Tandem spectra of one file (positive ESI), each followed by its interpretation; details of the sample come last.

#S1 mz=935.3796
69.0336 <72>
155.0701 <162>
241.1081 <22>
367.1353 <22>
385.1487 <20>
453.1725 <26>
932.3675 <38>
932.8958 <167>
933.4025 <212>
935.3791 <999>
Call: No annotation. RT = 15.7 min

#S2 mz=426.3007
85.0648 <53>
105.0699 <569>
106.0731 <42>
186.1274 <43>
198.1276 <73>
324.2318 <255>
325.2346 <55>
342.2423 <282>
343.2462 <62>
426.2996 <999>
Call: Composition C27H40NO3+; not identified further. (p = 0.99). RT = 15.8 min.
Peaks: 85.0648 C5H9O+; 105.0699 C8H9+; 186.1274 C13H16N+; 198.1276 C14H16N+; 324.2318 C22H30NO+; 342.2423 C22H32NO2+ (C5H8O lost); 426.2996 C27H40NO3+ precursor

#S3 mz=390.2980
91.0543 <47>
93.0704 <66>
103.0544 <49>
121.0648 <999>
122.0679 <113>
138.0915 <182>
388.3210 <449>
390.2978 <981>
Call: Likely formula C24H39NO3 ([M+H]+, ion C24H40NO3+). (p = 0.79). RT = 15.9 min.
Peaks: 91.0543 C7H7+; 93.0704 C7H9+; 103.0544 C8H7+; 121.0648 C8H9O+; 138.0915 C8H12NO+; 390.2978 C24H40NO3+ precursor
Possible structures for C24H39NO3 [M+H]+ (probability): 4-(heptadecanoylamino)benzoic acid, CCCCCCCCCCCCCCCCC(=O)Nc1ccc(C(=O)O)cc1, p=25%; other, p=75%

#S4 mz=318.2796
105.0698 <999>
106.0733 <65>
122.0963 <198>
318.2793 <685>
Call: Composition C21H36NO+; not identified further. (p = 1.00). RT = 15.9 min.
Peaks: 105.0698 C8H9+; 122.0963 C8H12N+; 318.2793 C21H36NO+ precursor

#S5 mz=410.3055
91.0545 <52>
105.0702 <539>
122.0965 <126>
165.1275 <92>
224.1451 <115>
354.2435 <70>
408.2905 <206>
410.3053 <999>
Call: Composition C27H40NO2+; not identified further. (p = 0.99). RT = 15.9 min.
Peaks: 91.0545 C7H7+; 105.0702 C8H9+; 122.0965 C8H12N+; 165.1275 C11H17O+; 354.2435 C23H32NO2+ (C4H8 lost); 410.3053 C27H40NO2+ precursor

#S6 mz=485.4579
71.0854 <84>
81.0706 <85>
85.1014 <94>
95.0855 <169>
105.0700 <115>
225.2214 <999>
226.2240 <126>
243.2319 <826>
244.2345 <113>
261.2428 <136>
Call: Composition C30H61O4+; not identified further. (p = 0.99). RT = 16.1 min.
Peaks: 71.0854 C5H11+; 81.0706 C6H9+; 85.1014 C6H13+; 95.0855 C7H11+; 105.0700 C8H9+; 225.2214 C15H29O+; 243.2319 C15H31O2+; 261.2428 C15H33O3+

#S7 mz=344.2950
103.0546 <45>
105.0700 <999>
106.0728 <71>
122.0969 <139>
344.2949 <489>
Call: Composition C23H38NO+; not identified further. (p = 0.99). RT = 16.2 min.
Peaks: 103.0546 C8H7+; 105.0700 C8H9+; 122.0969 C8H12N+; 344.2949 C23H38NO+ precursor

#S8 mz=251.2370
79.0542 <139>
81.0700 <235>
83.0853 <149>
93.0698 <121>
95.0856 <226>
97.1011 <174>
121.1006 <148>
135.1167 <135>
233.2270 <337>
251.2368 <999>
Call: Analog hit: FA 16:1 | [M+H-H2O]+ | delta +14.0157 | +CH2. Ion formula C17H31O+. Probably one more CH2 (methylated form or homolog); the site is not known. The scaffold is a hypothesis. RT = 16.3 min.
Peaks: 79.0542 C6H7+; 81.0700 C6H9+; 83.0853 C6H11+; 93.0698 C7H9+; 95.0856 C7H11+; 97.1011 C7H13+; 121.1006 C9H13+; 135.1167 C10H15+; 233.2270 C17H29+ (H2O lost); 251.2368 C17H31O+ precursor

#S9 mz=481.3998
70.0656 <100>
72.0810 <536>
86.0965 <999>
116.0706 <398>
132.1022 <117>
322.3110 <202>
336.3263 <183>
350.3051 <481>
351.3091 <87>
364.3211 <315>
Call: Likely formula C28H52N2O4 ([M+H]+, ion C28H53N2O4+). Likely class: Carboxylic acids and derivatives. (p = 0.99). RT = 16.4 min.
Peaks: 70.0656 C4H8N+; 72.0810 C4H10N+; 86.0965 C5H12N+; 116.0706 C5H10NO2+; 132.1022 C6H14NO2+; 322.3110 C21H40NO+; 336.3263 C22H42NO+; 350.3051 C22H40NO2+; 364.3211 C23H42NO2+

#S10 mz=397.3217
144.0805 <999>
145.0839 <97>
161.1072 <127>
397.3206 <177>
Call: Likely formula C26H40N2O ([M+H]+, ion C26H41N2O+). (p = 0.93). RT = 16.5 min.
Peaks: 144.0805 C10H10N+; 161.1072 C10H13N2+; 397.3206 C26H41N2O+ precursor

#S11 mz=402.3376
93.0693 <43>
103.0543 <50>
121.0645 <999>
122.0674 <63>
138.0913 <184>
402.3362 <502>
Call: Likely formula C26H43NO2 ([M+H]+, ion C26H44NO2+). (p = 0.93). RT = 16.5 min.
Peaks: 93.0693 C7H9+; 103.0543 C8H7+; 121.0645 C8H9O+; 138.0913 C8H12NO+; 402.3362 C26H44NO2+ precursor

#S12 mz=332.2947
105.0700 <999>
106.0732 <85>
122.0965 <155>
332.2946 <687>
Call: Likely formula C22H37NO ([M+H]+, ion C22H38NO+). (p = 1.00). RT = 16.6 min.
Peaks: 105.0700 C8H9+; 122.0965 C8H12N+; 332.2946 C22H38NO+ precursor

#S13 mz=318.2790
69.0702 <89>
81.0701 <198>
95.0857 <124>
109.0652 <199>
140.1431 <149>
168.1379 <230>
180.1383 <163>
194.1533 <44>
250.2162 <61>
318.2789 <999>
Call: Composition C21H36NO+; not identified further. (p = 1.00). RT = 16.7 min.
Peaks: 69.0702 C5H9+; 81.0701 C6H9+; 95.0857 C7H11+; 109.0652 C7H9O+; 140.1431 C9H18N+; 168.1379 C10H18NO+; 180.1383 C11H18NO+; 194.1533 C12H20NO+; 250.2162 C16H28NO+ (C5H8 lost); 318.2789 C21H36NO+ precursor

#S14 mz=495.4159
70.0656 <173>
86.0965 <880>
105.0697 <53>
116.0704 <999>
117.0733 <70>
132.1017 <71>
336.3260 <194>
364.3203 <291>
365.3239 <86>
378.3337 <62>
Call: Likely formula C29H54N2O4 ([M+H]+, ion C29H55N2O4+). (p = 0.98). RT = 16.8 min.
Peaks: 70.0656 C4H8N+; 86.0965 C5H12N+; 105.0697 C8H9+; 116.0704 C5H10NO2+; 132.1017 C6H14NO2+; 336.3260 C22H42NO+; 364.3203 C23H42NO2+

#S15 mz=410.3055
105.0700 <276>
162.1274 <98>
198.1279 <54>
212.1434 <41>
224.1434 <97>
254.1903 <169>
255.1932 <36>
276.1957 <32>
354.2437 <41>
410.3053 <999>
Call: Composition C27H40NO2+; not identified further. (p = 0.99). RT = 16.8 min.
Peaks: 105.0700 C8H9+; 162.1274 C11H16N+; 198.1279 C14H16N+; 212.1434 C15H18N+; 224.1434 C16H18N+; 254.1903 C18H24N+; 276.1957 C17H26NO2+; 354.2437 C23H32NO2+ (C4H8 lost); 410.3053 C27H40NO2+ precursor

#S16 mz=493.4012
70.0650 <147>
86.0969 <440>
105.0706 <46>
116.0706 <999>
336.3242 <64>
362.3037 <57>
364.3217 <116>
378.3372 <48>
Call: Likely formula C29H52N2O4 ([M+H]+, ion C29H53N2O4+). (p = 0.96). RT = 16.8 min.
Peaks: 70.0650 C4H8N+; 86.0969 C5H12N+; 105.0706 C8H9+; 116.0706 C5H10NO2+; 336.3242 C22H42NO+; 362.3037 C23H40NO2+; 364.3217 C23H42NO2+; 378.3372 C24H44NO2+

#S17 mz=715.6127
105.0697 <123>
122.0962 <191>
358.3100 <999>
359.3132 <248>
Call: Composition C48H79N2O2+; not identified further. (p = 0.99). RT = 16.9 min.
Peaks: 105.0697 C8H9+; 122.0962 C8H12N+; 358.3100 C24H40NO+

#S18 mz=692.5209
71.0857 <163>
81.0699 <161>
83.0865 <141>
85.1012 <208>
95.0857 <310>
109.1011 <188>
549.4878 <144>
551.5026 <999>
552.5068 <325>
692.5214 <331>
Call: PE 32:0, C37H74NO8P, [M+H]+; phosphatidylethanolamine by its class-specific fragments. RT = 17.1 min.
Peaks: 71.0857 C5H11+; 81.0699 C6H9+; 83.0865 C6H11+; 85.1012 C6H13+; 95.0857 C7H11+; 109.1011 C8H13+; 549.4878 C35H65O4+; 551.5026 C35H67O4+; 692.5214 C37H75NO8P+ precursor

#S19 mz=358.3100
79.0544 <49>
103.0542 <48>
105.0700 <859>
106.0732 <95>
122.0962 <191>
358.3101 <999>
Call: Composition C24H40NO+; not identified further. Possibly formed in the source. (p = 1.00). RT = 17.2 min.
Peaks: 79.0544 C6H7+; 103.0542 C8H7+; 105.0700 C8H9+; 122.0962 C8H12N+; 358.3101 C24H40NO+ precursor

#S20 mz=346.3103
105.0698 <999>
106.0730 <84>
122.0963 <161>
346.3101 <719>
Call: Likely formula C23H39NO ([M+H]+, ion C23H40NO+). Likely class: Fatty Acyls. (p = 1.00). RT = 17.3 min.
Peaks: 105.0698 C8H9+; 122.0963 C8H12N+; 346.3101 C23H40NO+ precursor
Possible structures for C23H39NO [M+H]+ (probability): N-(2-phenylethyl)pentadecanamide, CCCCCCCCCCCCCCC(=O)NCCc1ccccc1, p=5%; other, p=95%

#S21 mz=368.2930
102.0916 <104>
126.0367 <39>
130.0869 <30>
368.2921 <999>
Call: Likely formula C23H39NO ([M+Na]+, ion C23H39NNaO+). Another ion of the same compound would help confirm this. (p = 0.93). RT = 17.4 min.
Peaks: 102.0916 C5H12NO+; 368.2921 C23H39NNaO+ precursor

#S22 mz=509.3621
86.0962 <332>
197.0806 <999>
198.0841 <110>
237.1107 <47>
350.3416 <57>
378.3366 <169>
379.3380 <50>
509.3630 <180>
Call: No annotation. RT = 17.4 min

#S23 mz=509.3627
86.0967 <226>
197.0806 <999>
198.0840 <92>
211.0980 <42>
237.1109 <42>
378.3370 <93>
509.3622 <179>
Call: No confident match or formula. RT = 17.4 min

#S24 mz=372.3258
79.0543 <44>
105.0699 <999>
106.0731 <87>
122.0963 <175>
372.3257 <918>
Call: Composition C25H42NO+; not identified further. Possibly formed in the source. (p = 1.00). RT = 17.6 min.
Peaks: 79.0543 C6H7+; 105.0699 C8H9+; 122.0963 C8H12N+; 372.3257 C25H42NO+ precursor

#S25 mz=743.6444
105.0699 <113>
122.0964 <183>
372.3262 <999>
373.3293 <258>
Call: Composition C50H83N2O2+; not identified further. (p = 0.98). RT = 17.6 min.
Peaks: 105.0699 C8H9+; 122.0964 C8H12N+; 372.3262 C25H42NO+

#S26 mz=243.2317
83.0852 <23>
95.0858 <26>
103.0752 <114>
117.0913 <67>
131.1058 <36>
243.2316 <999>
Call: Composition C15H31O2+; not identified further. Possibly formed in the source. (p = 1.00). RT = 17.7 min.
Peaks: 83.0852 C6H11+; 95.0858 C7H11+; 103.0752 C5H11O2+; 117.0913 C6H13O2+; 131.1058 C7H15O2+; 243.2316 C15H31O2+ precursor

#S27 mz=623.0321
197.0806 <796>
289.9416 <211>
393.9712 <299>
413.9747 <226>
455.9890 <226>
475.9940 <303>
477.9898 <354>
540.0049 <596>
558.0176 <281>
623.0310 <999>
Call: Unknown. RT = 17.7 min

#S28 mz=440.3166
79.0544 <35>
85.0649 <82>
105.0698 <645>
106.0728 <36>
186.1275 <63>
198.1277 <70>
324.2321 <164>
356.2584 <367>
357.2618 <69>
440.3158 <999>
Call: Composition C28H42NO3+; not identified further. (p = 0.99). RT = 17.8 min.
Peaks: 79.0544 C6H7+; 85.0649 C5H9O+; 105.0698 C8H9+; 186.1275 C13H16N+; 198.1277 C14H16N+; 324.2321 C22H30NO+; 356.2584 C23H34NO2+ (C5H8O lost); 440.3158 C28H42NO3+ precursor

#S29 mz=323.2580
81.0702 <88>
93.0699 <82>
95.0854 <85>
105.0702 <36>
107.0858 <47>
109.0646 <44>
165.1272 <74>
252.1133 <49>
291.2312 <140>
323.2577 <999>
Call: Likely formula C20H34O3 ([M+H]+, ion C20H35O3+). (p = 0.76). RT = 17.9 min.
Peaks: 81.0702 C6H9+; 93.0699 C7H9+; 95.0854 C7H11+; 105.0702 C8H9+; 107.0858 C8H11+; 109.0646 C7H9O+; 165.1272 C11H17O+; 291.2312 C19H31O2+ (CH4O lost); 323.2577 C20H35O3+ precursor

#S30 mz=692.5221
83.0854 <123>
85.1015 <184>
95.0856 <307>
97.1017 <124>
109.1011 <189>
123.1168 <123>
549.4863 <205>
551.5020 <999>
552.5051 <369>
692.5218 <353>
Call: PE 32:0, C37H74NO8P, [M+H]+; phosphatidylethanolamine by its class-specific fragments. Sum composition; the individual chains are not resolved. RT = 18.0 min.
Peaks: 83.0854 C6H11+; 85.1015 C6H13+; 95.0856 C7H11+; 97.1017 C7H13+; 109.1011 C8H13+; 123.1168 C9H15+; 549.4863 C35H65O4+; 551.5020 C35H67O4+; 692.5218 C37H75NO8P+ precursor

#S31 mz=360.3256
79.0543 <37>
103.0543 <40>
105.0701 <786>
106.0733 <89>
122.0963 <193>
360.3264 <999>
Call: C16 0 N-Acyl 2-phenylethylamine, C24H41NO, [M+H]+, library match (level 2). SMILES C(CCCCCCCCCCCC)CCC(=O)NCCc1ccccc1 The spectrum does not place double bonds or branches. RT = 18.1 min.
Peaks: 103.0543 C8H7+; 105.0701 C8H9+; 122.0963 C8H12N+; 360.3264 C24H42NO+ precursor

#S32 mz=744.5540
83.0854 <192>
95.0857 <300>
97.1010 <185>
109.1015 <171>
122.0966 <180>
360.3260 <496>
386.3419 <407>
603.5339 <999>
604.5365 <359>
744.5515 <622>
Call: Fragments are those of a phosphatidylethanolamine. Mass fits PE 36:2, C41H78NO8P, as [M+H]+. Sum composition; the individual chains are not resolved. RT = 18.2 min.
Peaks: 83.0854 C6H11+; 95.0857 C7H11+; 97.1010 C7H13+; 109.1015 C8H13+; 122.0966 C8H12N+; 360.3260 C24H42NO+; 386.3419 C26H44NO+; 603.5339 C39H71O4+; 744.5515 C41H79NO8P+ precursor

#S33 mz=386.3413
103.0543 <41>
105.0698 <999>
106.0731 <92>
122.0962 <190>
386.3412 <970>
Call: Composition C26H44NO+; not identified further. Possibly formed in the source. (p = 1.00). RT = 18.2 min.
Peaks: 103.0543 C8H7+; 105.0698 C8H9+; 122.0962 C8H12N+; 386.3412 C26H44NO+ precursor

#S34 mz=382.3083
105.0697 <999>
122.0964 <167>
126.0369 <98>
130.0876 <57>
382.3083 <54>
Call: Likely formula C26H39NO ([M+H]+, ion C26H40NO+). Likely class: Fatty Acyls. (p = 0.90). RT = 18.2 min.
Peaks: 105.0697 C8H9+; 122.0964 C8H12N+; 382.3083 C26H40NO+ precursor

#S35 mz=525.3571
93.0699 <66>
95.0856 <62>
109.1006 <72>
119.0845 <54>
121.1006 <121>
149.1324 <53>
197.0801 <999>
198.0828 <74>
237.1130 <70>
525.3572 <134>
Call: Best ion formula, uncertain: C33H49O5+. Another ion of the same compound would help confirm this. (p = 0.79). RT = 18.2 min.
Peaks: 93.0699 C7H9+; 95.0856 C7H11+; 109.1006 C8H13+; 121.1006 C9H13+; 149.1324 C11H17+; 197.0801 C10H13O4+; 237.1130 C13H17O4+; 525.3572 C33H49O5+ precursor

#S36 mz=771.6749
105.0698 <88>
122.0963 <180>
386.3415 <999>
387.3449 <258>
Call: Composition C52H87N2O2+; not identified further. (p = 0.97). RT = 18.3 min.
Peaks: 105.0698 C8H9+; 122.0963 C8H12N+; 386.3415 C26H44NO+

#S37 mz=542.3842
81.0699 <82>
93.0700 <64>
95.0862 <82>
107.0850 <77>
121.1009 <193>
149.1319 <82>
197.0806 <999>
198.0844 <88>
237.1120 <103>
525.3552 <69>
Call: Best ion formula, uncertain: C33H52NO5+. (p = 0.82). RT = 18.3 min.
Peaks: 81.0699 C6H9+; 93.0700 C7H9+; 95.0862 C7H11+; 107.0850 C8H11+; 121.1009 C9H13+; 149.1319 C11H17+; 197.0806 C10H13O4+; 237.1120 C13H17O4+; 525.3552 C33H49O5+ (NH3 lost)

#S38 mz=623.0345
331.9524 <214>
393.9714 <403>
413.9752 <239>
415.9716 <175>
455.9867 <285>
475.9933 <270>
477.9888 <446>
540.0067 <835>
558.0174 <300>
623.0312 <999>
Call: Unassigned. RT = 18.4 min

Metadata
Source: Pseudoalteromonas
Mass spectrometer: impact II
Material: bacterial culture from coral isolate
Extract: dried (lyophilized) material
MassIVE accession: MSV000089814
